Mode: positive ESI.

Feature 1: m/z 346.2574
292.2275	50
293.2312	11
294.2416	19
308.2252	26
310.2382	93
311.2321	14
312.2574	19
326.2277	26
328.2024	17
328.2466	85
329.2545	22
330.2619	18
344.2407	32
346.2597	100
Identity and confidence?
Tentative composition C18H36NO5+. (p = 0.80). It comes off at 2.5 min.
Annotated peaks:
- 292.2275: C18H30NO2+
- 310.2382: C18H32NO3+
- 328.2466: C18H34NO4+
- 346.2597: C18H36NO5+ precursor
Candidates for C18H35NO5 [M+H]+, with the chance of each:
- Broussonetine D, O=C(CCCCO)CCCCCCCCC1NC(CO)C(O)C1O, p=0.11
- Broussonetine C, O=C(CCCO)CCCCCCCCCC1NC(CO)C(O)C1O, p=0.09
- CC1NC(CCC(O)CCCCCCC(O)CC(=O)O)CCC1O, p=0.05
- none of these, p=0.75

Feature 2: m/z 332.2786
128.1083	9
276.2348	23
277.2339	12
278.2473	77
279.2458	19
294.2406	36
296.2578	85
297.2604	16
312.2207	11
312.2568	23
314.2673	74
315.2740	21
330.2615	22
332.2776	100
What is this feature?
Tentative composition C18H38NO4+. (p = 0.80). It comes off at 2.5 min.
Annotated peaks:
- 128.1083: C7H14NO+
- 278.2473: C18H32NO+
- 296.2578: C18H34NO2+
- 314.2673: C18H36NO3+
- 332.2776: C18H38NO4+ precursor

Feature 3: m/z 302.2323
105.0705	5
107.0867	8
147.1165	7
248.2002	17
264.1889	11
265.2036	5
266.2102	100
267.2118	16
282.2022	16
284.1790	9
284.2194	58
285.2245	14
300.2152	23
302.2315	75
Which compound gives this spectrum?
The ion is C16H32NO4+. (p = 0.94). It comes off at 2.5 min.
Annotated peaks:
- 105.0705: C8H9+
- 107.0867: C8H11+
- 147.1165: C11H15+
- 248.2002: C16H26NO+
- 266.2102: C16H28NO2+
- 284.2194: C16H30NO3+
- 302.2315: C16H32NO4+ precursor

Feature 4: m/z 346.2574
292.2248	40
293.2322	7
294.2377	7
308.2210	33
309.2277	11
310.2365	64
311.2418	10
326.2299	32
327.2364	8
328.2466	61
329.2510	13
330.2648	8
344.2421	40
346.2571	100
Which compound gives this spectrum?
C18H36NO5+; most likely C18H35NO5 as [M+H]+. No structure assigned. (p = 0.78). It comes off at 2.6 min.
Annotated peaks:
- 292.2248: C18H30NO2+
- 293.2322: C15H33O5+
- 310.2365: C18H32NO3+
- 328.2466: C18H34NO4+
- 346.2571: C18H36NO5+ precursor
Candidates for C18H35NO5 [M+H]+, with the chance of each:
- Broussonetine D, O=C(CCCCO)CCCCCCCCC1NC(CO)C(O)C1O, p=0.19
- Broussonetine C, O=C(CCCO)CCCCCCCCCC1NC(CO)C(O)C1O, p=0.11
- CC1NC(CCC(O)CCCCCCC(O)CC(=O)O)CCC1O, p=0.06
- none of these, p=0.64

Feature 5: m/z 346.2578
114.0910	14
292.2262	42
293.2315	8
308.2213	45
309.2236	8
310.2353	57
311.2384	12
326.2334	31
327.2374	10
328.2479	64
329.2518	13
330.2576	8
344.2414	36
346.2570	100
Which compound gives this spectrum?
C18H36NO5+; most likely C18H35NO5 as [M+H]+. No structure assigned. (p = 0.78). It comes off at 2.6 min.
Annotated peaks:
- 114.0910: C6H12NO+
- 292.2262: C18H30NO2+
- 310.2353: C18H32NO3+
- 328.2479: C18H34NO4+
- 346.2570: C18H36NO5+ precursor
Candidates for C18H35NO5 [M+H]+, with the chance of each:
- Broussonetine D, O=C(CCCCO)CCCCCCCCC1NC(CO)C(O)C1O, p=0.19
- Broussonetine C, O=C(CCCO)CCCCCCCCCC1NC(CO)C(O)C1O, p=0.12
- CC1NC(CCC(O)CCCCCCC(O)CC(=O)O)CCC1O, p=0.08
- none of these, p=0.61

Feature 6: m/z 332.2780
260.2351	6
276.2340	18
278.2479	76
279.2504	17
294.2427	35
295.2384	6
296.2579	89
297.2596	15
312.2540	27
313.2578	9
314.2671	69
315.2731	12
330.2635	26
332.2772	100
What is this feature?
Tentative composition C18H38NO4+. (p = 0.83). It comes off at 2.6 min.
Annotated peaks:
- 260.2351: C18H30N+
- 278.2479: C18H32NO+
- 296.2579: C18H34NO2+
- 314.2671: C18H36NO3+
- 332.2772: C18H38NO4+ precursor

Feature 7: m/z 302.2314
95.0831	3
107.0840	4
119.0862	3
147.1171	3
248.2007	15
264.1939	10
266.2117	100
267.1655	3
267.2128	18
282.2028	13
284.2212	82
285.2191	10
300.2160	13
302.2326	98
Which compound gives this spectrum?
The ion is C16H32NO4+. (p = 0.94). It comes off at 2.6 min.
Annotated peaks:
- 248.2007: C16H26NO+
- 266.2117: C16H28NO2+
- 284.2212: C16H30NO3+
- 302.2326: C16H32NO4+ precursor

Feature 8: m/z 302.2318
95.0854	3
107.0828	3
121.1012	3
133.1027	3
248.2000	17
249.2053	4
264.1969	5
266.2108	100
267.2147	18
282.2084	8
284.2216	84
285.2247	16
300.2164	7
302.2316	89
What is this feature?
C16H32NO4+; most likely C16H31NO4 as [M+H]+. No structure assigned. (p = 0.92). It comes off at 2.6 min.
Annotated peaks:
- 248.2000: C16H26NO+
- 266.2108: C16H28NO2+
- 284.2216: C16H30NO3+
- 302.2316: C16H32NO4+ precursor

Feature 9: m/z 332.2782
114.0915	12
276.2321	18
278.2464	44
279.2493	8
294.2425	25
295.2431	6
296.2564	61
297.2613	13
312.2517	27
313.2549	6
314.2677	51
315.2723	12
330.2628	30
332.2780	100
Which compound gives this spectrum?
C18H38NO4+; most likely C18H37NO4 as [M+H]+. No structure assigned. (p = 0.72). It comes off at 2.7 min.
Annotated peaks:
- 114.0915: C6H12NO+
- 278.2464: C18H32NO+
- 296.2564: C18H34NO2+
- 314.2677: C18H36NO3+
- 332.2780: C18H38NO4+ precursor

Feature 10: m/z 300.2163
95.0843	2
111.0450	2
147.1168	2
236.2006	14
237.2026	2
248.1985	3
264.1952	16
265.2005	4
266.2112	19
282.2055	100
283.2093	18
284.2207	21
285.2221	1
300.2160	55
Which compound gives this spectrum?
Tentative composition C16H30NO4+. (p = 0.60). It comes off at 2.8 min.
Annotated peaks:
- 236.2006: C15H26NO+
- 264.1952: C16H26NO2+
- 282.2055: C16H28NO3+
- 300.2160: C16H30NO4+ precursor

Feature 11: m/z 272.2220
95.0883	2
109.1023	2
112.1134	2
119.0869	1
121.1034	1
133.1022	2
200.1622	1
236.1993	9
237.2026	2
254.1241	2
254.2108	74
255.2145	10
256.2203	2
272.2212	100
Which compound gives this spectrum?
C15H30NO3+; most likely C15H29NO3 as [M+H]+. No structure assigned. (p = 0.88). It comes off at 2.9 min.
Annotated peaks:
- 236.1993: C15H26NO+
- 254.2108: C15H28NO2+
- 272.2212: C15H30NO3+ precursor
Candidates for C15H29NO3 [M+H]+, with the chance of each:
- COC(=O)CCCCCCCC1CCC(O)C(C)N1, p=0.53
- none of these, p=0.47

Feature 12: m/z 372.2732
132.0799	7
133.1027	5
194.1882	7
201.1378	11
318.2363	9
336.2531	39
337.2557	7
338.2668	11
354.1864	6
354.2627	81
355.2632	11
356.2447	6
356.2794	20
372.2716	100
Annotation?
C20H38NO5+; most likely C20H37NO5 as [M+H]+. No structure assigned. (p = 0.77). It comes off at 3.1 min.
Annotated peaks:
- 132.0799: C9H10N+
- 133.1027: C10H13+
- 194.1882: C13H24N+
- 336.2531: C20H34NO3+
- 354.2627: C20H36NO4+
- 356.2447: C19H34NO5+
- 372.2716: C20H38NO5+ precursor

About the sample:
Source given for the study: animalia
Mass spectrometer: maXis
Preparation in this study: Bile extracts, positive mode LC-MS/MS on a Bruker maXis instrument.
Method: positive mode LC-MS/MS, maXis
Material: feces
Study: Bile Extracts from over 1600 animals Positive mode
